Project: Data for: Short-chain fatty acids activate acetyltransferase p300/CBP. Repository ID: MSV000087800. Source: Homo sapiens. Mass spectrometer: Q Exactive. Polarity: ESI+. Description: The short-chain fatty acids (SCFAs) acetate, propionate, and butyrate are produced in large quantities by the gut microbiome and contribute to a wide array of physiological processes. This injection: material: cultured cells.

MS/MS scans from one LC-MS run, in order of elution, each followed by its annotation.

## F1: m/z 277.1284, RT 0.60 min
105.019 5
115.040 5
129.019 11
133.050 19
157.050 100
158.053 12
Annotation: Level 2: Triethyl citrate | C12H20O7 | [M+H]+ | CCOC(=O)CC(O)(CC(=O)OCC)C(=O)OCC. Belongs to Carboxylic acids and derivatives.
Peaks:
105.019 C3H5O4+
115.040 C5H7O3+
129.019 C5H5O4+
133.050 C5H9O4+
157.050 C7H9O4+

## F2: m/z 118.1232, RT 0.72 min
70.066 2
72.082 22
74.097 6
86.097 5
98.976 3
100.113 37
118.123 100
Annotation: N,N-Diethylethanolamine, CCN(CC)CCO; C6H15NO, [M+H]+. No standard was run. Likely class: Organonitrogen compounds. (p = 0.98).
Peaks:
70.066 C4H8N+
72.082 C4H10N+
74.097 C4H12N+
86.097 C5H12N+
100.113 C6H14N+
118.123 C6H16NO+ (precursor)
Possible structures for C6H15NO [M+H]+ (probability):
N,N-Diethylethanolamine, CCN(CC)CCO: 0.98
not listed: 0.02

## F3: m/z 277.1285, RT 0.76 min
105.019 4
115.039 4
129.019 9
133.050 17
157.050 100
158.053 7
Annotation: Putatively Triethyl citrate (C12H20O7, [M+H]+): CCOC(=O)CC(O)(CC(=O)OCC)C(=O)OCC Stereochemistry is not determined. Belongs to Carboxylic acids and derivatives.
Peaks:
105.019 C3H5O4+
115.039 C5H7O3+
129.019 C5H5O4+
133.050 C5H9O4+
157.050 C7H9O4+

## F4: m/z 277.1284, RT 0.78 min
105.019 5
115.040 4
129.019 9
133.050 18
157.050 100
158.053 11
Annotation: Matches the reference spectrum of Triethyl citrate. Formula C12H20O7, ion [M+H]+, structure CCOC(=O)CC(O)(CC(=O)OCC)C(=O)OCC. Stereochemistry is not determined. Class: Carboxylic acids and derivatives.
Peaks:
105.019 C3H5O4+
115.040 C5H7O3+
129.019 C5H5O4+
133.050 C5H9O4+
157.050 C7H9O4+

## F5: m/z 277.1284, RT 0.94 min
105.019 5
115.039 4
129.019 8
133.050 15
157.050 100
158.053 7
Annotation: Level 2: Triethyl citrate | C12H20O7 | [M+H]+ | O=C(CC(O)(CC(=O)OCC)C(=O)OCC)OCC Isomers are not excluded. Class: Organic acids and derivatives / Carboxylic acids and derivatives.
Peaks:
105.019 C3H5O4+
115.039 C5H7O3+
129.019 C5H5O4+
133.050 C5H9O4+
157.050 C7H9O4+

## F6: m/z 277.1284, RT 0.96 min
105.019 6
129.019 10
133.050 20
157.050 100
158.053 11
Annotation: Neutral formula C12H20O7 ([M+H]+); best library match Triethyl citrate, SMILES CCOC(=O)CC(O)(CC(=O)OCC)C(=O)OCC. Class: Carboxylic acids and derivatives.
Peaks:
105.019 C3H5O4+
129.019 C5H5O4+
133.050 C5H9O4+
157.050 C7H9O4+

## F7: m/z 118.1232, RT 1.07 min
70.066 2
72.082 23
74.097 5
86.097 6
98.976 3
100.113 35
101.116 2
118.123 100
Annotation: N,N-Diethylethanolamine, CCN(CC)CCO; C6H15NO, [M+H]+. No standard was run. Likely class: Organonitrogen compounds. (p = 0.97).
Peaks:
70.066 C4H8N+
72.082 C4H10N+
74.097 C4H12N+
86.097 C5H12N+
100.113 C6H14N+
118.123 C6H16NO+ (precursor)
Possible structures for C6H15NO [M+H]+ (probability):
N,N-Diethylethanolamine, CCN(CC)CCO: 0.97
not listed: 0.03

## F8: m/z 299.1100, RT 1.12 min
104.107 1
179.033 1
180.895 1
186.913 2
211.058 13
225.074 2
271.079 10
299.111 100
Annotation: [M+Na]+ of C12H20O7: Triethyl citrate, CCOC(=O)CC(O)(CC(=O)OCC)C(=O)OCC, or an isomer much like it. Likely class: Carboxylic acids and derivatives. (p = 0.95).
Peaks:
179.033 C7H8NaO4+
211.058 C8H12NaO5+
225.074 C9H14NaO5+
271.079 C10H16NaO7+
299.111 C12H20NaO7+ (precursor)
Possible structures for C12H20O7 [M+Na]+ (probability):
Triethyl citrate, CCOC(=O)CC(O)(CC(=O)OCC)C(=O)OCC: 0.46
not listed: 0.54

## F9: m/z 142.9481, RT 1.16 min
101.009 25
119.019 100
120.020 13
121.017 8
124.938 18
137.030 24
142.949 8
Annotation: Unknown.

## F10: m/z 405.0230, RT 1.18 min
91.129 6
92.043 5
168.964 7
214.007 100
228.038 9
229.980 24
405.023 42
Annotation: No annotation.

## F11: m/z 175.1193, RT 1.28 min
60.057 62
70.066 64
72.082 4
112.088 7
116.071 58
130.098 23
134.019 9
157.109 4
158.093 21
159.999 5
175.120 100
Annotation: Neutral formula C6H14N4O2 ([M+H]+); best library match Arginine, SMILES N=C(N)NCCCC(N)C(=O)O. (Organic acids and derivatives / Carboxylic acids and derivatives).
Peaks:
70.066 C4H8N+
72.082 C4H10N+
112.088 C5H10N3+
116.071 C5H10NO2+ from *CCCC(N)C(=O)O
130.098 C5H12N3O+
157.109 C6H13N4O+
158.093 C6H12N3O2+
175.120 C6H15N4O2+ (precursor)

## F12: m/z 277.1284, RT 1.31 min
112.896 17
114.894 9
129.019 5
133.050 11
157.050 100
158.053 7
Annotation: Level 2: Triethyl citrate | C12H20O7 | [M+H]+ | CCOC(=O)CC(O)(CC(=O)OCC)C(=O)OCC. Belongs to Organic acids and derivatives / Carboxylic acids and derivatives.
Peaks:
129.019 C5H5O4+
133.050 C5H9O4+
157.050 C7H9O4+
